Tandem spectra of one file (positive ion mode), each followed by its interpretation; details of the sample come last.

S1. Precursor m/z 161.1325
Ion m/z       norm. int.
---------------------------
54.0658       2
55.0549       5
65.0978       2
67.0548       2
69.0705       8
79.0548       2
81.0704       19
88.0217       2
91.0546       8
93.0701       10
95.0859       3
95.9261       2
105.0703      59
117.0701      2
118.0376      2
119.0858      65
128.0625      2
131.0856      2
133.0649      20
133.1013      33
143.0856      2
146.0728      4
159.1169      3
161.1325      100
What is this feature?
Composition C12H17+; not identified further. Confidence 1.00. Elutes at 11.5 min.

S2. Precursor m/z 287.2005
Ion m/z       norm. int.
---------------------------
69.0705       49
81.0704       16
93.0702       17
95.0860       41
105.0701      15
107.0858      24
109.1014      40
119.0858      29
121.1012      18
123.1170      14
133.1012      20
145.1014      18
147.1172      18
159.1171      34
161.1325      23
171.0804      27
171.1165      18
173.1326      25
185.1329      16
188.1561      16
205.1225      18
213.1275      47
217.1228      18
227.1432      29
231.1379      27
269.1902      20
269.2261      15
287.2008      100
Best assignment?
Main product ions: 227.1432 C16H19O+, 213.1275 C15H17O+, 159.1171 C12H15+, 109.1014 C8H13+, 95.0860 C7H11+, 69.0705 C5H9+. Composition C19H27O2+; not identified further. Confidence 1.00. Elutes at 11.6 min.

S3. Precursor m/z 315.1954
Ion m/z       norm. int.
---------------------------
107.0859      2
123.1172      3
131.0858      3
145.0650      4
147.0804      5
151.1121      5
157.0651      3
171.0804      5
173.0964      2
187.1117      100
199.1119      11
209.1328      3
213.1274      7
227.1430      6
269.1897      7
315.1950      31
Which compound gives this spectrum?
Level 2: 1,4a-dimethyl-9-oxo-7-propan-2-yl-3,4,10,10a-tetrahydro-2H-phenanthrene-1-carboxylic acid | C20H26O3 | [M+H]+ | CC(C)c1ccc2c(c1)C(=O)CC1C(C)(C(=O)O)CCCC21C. Elutes at 11.5 min.

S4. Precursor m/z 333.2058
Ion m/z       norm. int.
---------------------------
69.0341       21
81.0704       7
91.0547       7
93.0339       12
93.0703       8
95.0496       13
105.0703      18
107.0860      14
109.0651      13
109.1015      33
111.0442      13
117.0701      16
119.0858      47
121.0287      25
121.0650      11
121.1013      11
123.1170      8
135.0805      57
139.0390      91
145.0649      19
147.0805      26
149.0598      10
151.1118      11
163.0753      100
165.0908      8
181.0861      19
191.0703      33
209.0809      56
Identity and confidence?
Fragments: 209.0809 C11H13O4+, 163.0753 C10H11O2+, 139.0390 C7H7O3+, 135.0805 C9H11O+. Likely formula C20H28O4 ([M+H]+, ion C20H29O4+). Confidence 0.82. Elutes at 11.5 min.

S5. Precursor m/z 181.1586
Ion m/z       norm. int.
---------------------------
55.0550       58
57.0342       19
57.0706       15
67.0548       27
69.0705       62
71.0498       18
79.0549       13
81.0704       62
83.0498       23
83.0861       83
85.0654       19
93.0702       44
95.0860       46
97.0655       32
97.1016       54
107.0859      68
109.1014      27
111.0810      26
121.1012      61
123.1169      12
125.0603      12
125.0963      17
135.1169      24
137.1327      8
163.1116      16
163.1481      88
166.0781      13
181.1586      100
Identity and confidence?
Fragment formulas: 163.1481 C12H19+, 83.0861 C6H11+. Composition C12H21O+; not identified further. Confidence 1.00. Elutes at 11.6 min.

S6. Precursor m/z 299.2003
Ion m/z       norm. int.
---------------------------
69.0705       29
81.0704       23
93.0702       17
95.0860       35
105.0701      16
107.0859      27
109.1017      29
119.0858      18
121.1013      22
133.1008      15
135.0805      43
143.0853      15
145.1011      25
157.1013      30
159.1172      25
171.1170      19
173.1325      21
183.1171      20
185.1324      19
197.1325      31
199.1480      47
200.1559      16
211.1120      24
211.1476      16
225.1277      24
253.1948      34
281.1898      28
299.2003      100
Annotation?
Composition C20H27O2+; not identified further. Confidence 1.00. Elutes at 11.6 min.

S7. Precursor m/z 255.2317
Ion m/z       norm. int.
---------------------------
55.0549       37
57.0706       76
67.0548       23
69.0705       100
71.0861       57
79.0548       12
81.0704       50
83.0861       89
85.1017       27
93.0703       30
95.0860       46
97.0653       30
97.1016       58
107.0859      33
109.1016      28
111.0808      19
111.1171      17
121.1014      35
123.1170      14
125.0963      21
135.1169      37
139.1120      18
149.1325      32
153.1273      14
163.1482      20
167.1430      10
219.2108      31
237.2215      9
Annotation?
Composition C16H31O2+; not identified further. Confidence 1.00. Elutes at 11.5 min.

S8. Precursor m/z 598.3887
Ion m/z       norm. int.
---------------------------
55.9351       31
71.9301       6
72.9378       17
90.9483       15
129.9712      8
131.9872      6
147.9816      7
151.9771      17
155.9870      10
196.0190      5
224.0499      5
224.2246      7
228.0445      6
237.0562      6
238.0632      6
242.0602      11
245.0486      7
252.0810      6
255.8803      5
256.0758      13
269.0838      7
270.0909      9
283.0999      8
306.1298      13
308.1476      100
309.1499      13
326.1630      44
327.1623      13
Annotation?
Not annotated. Elutes at 11.6 min.

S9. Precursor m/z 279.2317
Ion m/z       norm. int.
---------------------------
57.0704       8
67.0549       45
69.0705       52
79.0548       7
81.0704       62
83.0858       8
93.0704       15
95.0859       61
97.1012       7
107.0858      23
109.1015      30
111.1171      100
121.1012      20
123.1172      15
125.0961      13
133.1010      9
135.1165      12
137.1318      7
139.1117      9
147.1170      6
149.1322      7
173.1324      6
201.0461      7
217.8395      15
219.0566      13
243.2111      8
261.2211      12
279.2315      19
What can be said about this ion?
Composition C18H31O2+; not identified further. Confidence 1.00. Elutes at 11.6 min.

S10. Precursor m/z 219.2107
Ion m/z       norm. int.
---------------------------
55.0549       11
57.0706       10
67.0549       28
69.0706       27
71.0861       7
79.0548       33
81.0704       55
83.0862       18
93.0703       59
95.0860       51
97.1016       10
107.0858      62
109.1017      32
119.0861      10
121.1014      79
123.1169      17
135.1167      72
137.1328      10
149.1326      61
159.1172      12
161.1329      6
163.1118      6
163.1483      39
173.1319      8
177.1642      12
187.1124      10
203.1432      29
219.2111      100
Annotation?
Main product ions: 135.1167 C10H15+, 121.1014 C9H13+. Composition C16H27+; not identified further. Confidence 1.00. Elutes at 11.4 min.

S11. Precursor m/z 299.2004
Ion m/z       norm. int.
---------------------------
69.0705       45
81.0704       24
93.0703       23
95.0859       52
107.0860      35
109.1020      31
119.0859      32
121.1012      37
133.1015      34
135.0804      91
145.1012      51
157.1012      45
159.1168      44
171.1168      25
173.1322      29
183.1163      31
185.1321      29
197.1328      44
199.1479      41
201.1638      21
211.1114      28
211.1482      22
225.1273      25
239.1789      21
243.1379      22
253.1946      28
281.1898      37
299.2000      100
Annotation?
Composition C20H27O2+; not identified further. Confidence 1.00. Elutes at 11.5 min.

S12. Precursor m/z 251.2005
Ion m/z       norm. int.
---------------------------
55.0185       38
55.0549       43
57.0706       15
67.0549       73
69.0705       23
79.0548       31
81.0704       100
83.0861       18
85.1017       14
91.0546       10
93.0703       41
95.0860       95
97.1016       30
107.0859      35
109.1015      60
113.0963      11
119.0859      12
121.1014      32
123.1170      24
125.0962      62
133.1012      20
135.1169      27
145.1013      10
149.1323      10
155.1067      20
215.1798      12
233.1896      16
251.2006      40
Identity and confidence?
Main product ions: 125.0962 C8H13O+, 95.0860 C7H11+, 81.0704 C6H9+, 67.0549 C5H7+. Composition C16H27O2+; not identified further. Confidence 1.00. Elutes at 11.5 min.

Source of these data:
Sample origin: Synechococcus elongatus PCC 7942
Mass spectrometer: Q Exactive HF
Preparation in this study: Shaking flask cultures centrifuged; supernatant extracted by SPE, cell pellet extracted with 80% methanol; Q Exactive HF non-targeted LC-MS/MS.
Run details: extract: solid phase extraction; material: culture supernatant; setting: shaking flask culture
Data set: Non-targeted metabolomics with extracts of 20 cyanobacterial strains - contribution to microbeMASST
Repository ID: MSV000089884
